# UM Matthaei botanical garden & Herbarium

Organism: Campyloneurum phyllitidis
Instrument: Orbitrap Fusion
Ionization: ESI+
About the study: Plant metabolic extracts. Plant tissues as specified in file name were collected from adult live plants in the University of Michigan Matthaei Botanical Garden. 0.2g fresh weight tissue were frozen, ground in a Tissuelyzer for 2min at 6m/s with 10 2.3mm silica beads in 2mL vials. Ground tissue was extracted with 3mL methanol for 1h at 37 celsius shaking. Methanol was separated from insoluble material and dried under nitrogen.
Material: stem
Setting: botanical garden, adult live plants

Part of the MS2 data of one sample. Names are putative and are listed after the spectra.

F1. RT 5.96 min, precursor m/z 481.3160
++++ >50% | 303.1952 [C19H27O3+]
+++ 15-50% | 285.1850; 321.2056 [C19H29O4+]; 463.3037 [C27H43O6+]
++ 4-15% | 405.2643 [C24H37O5+]; 481.3123 [precursor]
F2. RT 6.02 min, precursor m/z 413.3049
++++ >50% | 253.1949 [C19H25+]; 271.2053 [C19H27O+]
++ 4-15% | 85.0654 [C5H9O+]; 121.1011 [C9H13+]; 147.1165 [C11H15+]; 157.1013 [C12H13+]; 159.1167 [C12H15+]; 395.2942 [C27H39O2+]; 413.3062 [precursor]
F3. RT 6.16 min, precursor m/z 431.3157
++++ >50% | 271.2053 [C19H27O+]
+++ 15-50% | 253.1947 [C19H25+]; 431.3143 [precursor]
++ 4-15% | 85.0653 [C5H9O+]; 113.0599 [C6H9O2+]; 147.1167 [C11H15+]; 157.1013 [C12H13+]; 159.1162 [C12H15+]; 171.1157; 283.2413 [C21H31+]; 336.9969; 337.0328
F4. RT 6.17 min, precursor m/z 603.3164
++++ >50% | 283.1690 [C19H23O2+]; 427.2837 [C27H39O4+]
+++ 15-50% | 69.0705 [C5H9+]; 115.0754 [C6H11O2+]; 167.1068 [C10H15O2+]; 313.2161 [C21H29O2+]
++ 4-15% | 85.0289 [C4H5O2+]; 97.0652 [C6H9O+]; 109.0651 [C7H9O+]; 141.0177 [C6H5O4+]; 337.0158; 337.0510; 409.2735 [C27H37O3+]; 603.3135 [precursor]
F5. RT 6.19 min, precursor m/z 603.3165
++++ >50% | 283.1690 [C19H23O2+]; 427.2836 [C27H39O4+]
+++ 15-50% | 69.0705 [C5H9+]; 115.0756 [C6H11O2+]; 167.1063 [C10H15O2+]; 313.2173 [C21H29O2+]
++ 4-15% | 73.0654 [C4H9O+]; 85.0289 [C4H5O2+]; 97.0652 [C6H9O+]; 109.0650 [C7H9O+]; 113.0234 [C5H5O3+]; 336.9355; 409.2719; 603.3109 [precursor]
F6. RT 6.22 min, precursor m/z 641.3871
++++ >50% | 86.0969 [C5H12N+]; 326.1708 [C15H24N3O5+]; 510.2919 [C24H40N5O7+]
+++ 15-50% | 185.1284 [C9H17N2O2+]; 215.1390 [C10H19N2O3+]; 227.1753 [C12H23N2O2+]; 231.0975 [C9H15N2O5+]; 243.1337 [C11H19N2O4+]; 298.2119 [C15H28N3O3+]; 338.2070 [C17H28N3O4+]; 344.1811 [C15H26N3O6+]; 409.2440; 439.2554 [C21H35N4O6+]; 623.3764 [C30H51N6O8+]
F7. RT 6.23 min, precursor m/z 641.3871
++++ >50% | 86.0969 [C5H12N+]; 326.1705 [C15H24N3O5+]; 510.2916 [C24H40N5O7+]
+++ 15-50% | 185.1282 [C9H17N2O2+]; 215.1387 [C10H19N2O3+]; 227.1749 [C12H23N2O2+]; 231.0971 [C9H15N2O5+]; 243.1333 [C11H19N2O4+]; 298.2113; 338.2073 [C17H28N3O4+]; 344.1813 [C15H26N3O6+]; 409.2442; 439.2545 [C21H35N4O6+]; 623.3762 [C30H51N6O8+]
F8. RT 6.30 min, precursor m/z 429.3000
++++ >50% | 411.2884 [C27H39O3+]; 429.3000 [precursor]
+++ 15-50% | 253.1945 [C19H25+]; 271.2048 [C19H27O+]
++ 4-15% | 97.0652 [C6H9O+]; 229.1595 [C16H21O+]; 245.1898 [C17H25O+]; 337.0166
F9. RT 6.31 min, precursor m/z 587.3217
++++ >50% | 171.0802 [C12H11O+]; 267.1740 [C19H23O+]
++ 4-15% | 69.0707 [C5H9+]; 115.0755 [C6H11O2+]; 147.0807 [C10H11O+]; 173.0960 [C12H13O+]; 411.2891 [C27H39O3+]; 587.3187 [precursor]
F10. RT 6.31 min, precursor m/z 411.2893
++++ >50% | 411.2890 [precursor]
+++ 15-50% | 253.1943 [C19H25+]
++ 4-15% | 145.1010 [C11H13+]; 171.0801 [C12H11O+]; 229.1591 [C16H21O+]; 267.1746 [C19H23O+]; 313.2140; 336.9781; 337.0138; 393.2780 [C27H37O2+]
+ <4% | 81.0701 [C6H9+]; 101.0605 [C5H9O2+]; 149.9126; 337.0815
F11. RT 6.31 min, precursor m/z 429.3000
++++ >50% | 411.2892 [C27H39O3+]; 429.3005 [precursor]
+++ 15-50% | 271.2053 [C19H27O+]
++ 4-15% | 97.0652 [C6H9O+]; 125.0962 [C8H13O+]; 245.1883; 253.1950 [C19H25+]; 304.8105; 315.2316 [C21H31O2+]; 365.3623; 393.2782 [C27H37O2+]
F12. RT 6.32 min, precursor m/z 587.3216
++++ >50% | 171.0802 [C12H11O+]; 267.1740 [C19H23O+]
++ 4-15% | 69.0705 [C5H9+]; 115.0755 [C6H11O2+]; 147.0802 [C10H11O+]; 167.1065 [C10H15O2+]; 173.0958 [C12H13O+]; 411.2886 [C27H39O3+]; 587.3224 [precursor]

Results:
F1 (481.3160): Ion formula C27H45O7+; adduct and structure open.
F2 (413.3049): Ion formula C27H41O3+; adduct and structure open.
Possible structures for C27H40O3 [M+H]+ (probability): C=C1CCC2(OC1)OC1CC3C4CC=C5CCCC(O)C5(C)C4CCC3(C)C1C2C, p=0.24; Episceptrumgenin, C=C1CCC2(OC1)OC1CC3C4CC=C5CC(O)CCC5(C)C4CCC3(C)C1C2C, p=0.19; other, p=0.57
F3 (431.3157): Likely formula C27H42O4 ([M+H]+, ion C27H43O4+). Class: Steroids and steroid derivatives.
Possible structures for C27H42O4 [M+H]+ (probability): Nuatigenin, CC1C2C(CC3C4CC=C5CC(O)CCC5(C)C4CCC32C)OC12CCC(C)(CO)O2, p=0.07; Isonarthogenin, CC1C2C(CC3C4CC=C5CC(O)CCC5(C)C4CCC32C)OC12CCC(CO)CO2, p=0.07; CC1C2C(CC3C4CCC5CC(O)CCC5(C)C4C=CC32C)OC12CCC(C)(O)CO2, p=0.07; CC1COC2(OC3CC4C5CC=C6CC(O)CCC6(C)C5CCC4(C)C3C2C)C(O)C1, p=0.05; CC1C2C(CC3C4CC=C5CC(O)CCC5(C)C4CCC32C)OC12CC(C)(CO)CO2, p=0.04; other, p=0.70
F4 (603.3164): Ion formula C33H47O10+; adduct and structure open.
F5 (603.3165): Ion formula C33H47O10+; adduct and structure open.
F6 (641.3871): Likely formula C30H52N6O9 ([M+H]+, ion C30H53N6O9+).
F7 (641.3871): Likely formula C30H52N6O9 ([M+H]+, ion C30H53N6O9+).
F8 (429.3000): Likely formula C27H40O4 ([M+H]+, ion C27H41O4+). Class: Steroids and steroid derivatives.
F9 (587.3217): Ion formula C33H47O9+; adduct and structure open.
F10 (411.2893): Ion formula C27H39O3+; adduct and structure open.
F11 (429.3000): Likely formula C27H40O4 ([M+H]+, ion C27H41O4+). Class: Steroids and steroid derivatives.
F12 (587.3216): Ion formula C33H47O9+; adduct and structure open.
